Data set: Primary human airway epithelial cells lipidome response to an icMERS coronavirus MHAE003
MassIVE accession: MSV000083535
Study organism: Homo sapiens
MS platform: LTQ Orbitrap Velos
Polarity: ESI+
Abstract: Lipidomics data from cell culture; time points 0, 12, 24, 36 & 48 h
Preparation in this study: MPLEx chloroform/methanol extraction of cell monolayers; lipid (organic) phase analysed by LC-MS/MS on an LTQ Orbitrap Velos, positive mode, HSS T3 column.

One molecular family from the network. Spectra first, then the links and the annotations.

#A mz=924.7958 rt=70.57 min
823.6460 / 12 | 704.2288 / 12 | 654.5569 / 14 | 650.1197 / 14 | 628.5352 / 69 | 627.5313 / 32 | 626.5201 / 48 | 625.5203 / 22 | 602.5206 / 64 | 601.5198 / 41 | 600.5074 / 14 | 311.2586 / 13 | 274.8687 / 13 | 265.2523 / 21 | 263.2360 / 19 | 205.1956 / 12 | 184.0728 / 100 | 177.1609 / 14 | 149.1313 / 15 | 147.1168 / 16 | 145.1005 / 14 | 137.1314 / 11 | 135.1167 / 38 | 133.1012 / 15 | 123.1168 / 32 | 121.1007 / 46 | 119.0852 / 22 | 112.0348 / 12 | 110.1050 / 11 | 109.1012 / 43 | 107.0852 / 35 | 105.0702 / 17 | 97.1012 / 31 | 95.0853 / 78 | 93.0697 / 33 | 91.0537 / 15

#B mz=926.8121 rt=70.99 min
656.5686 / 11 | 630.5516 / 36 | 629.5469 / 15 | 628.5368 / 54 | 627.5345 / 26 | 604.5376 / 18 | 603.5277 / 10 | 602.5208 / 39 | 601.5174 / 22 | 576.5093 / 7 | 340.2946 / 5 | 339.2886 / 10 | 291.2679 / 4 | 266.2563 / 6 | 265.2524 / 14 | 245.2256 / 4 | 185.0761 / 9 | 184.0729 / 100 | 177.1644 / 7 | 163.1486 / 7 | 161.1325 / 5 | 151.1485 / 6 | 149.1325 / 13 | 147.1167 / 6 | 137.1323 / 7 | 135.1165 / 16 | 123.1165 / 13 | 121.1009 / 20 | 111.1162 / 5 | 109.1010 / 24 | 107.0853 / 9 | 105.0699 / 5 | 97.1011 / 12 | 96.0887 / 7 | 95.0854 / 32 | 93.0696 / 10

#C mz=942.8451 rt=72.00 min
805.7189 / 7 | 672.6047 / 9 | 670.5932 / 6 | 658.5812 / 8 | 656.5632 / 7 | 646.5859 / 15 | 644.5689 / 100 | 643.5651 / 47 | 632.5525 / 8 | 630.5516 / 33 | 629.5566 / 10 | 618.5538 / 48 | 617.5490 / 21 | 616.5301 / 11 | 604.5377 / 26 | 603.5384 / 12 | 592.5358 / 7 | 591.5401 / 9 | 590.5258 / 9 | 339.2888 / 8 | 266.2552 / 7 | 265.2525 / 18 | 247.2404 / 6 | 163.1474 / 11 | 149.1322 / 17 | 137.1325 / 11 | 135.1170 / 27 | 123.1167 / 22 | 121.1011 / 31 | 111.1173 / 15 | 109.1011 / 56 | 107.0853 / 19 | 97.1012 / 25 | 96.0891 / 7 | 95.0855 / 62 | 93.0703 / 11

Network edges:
C = B +CH4 (16.0330)
B = A +H2 (2.0162)

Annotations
C: triacylglycerol; TG 57:4; C60H108O6; [M+NH4]+. Only the total of carbons and double bonds is known.
B: [M+NH4]+ of TG 56:5, C59H104O6 (rule-based lipid annotation).
A: Fragments: 121.1007 C9H13+, 109.1012 C8H13+, 95.0853 C7H11+. Lipid: TG 56:6 (C59H102O6, [M+NH4]+).
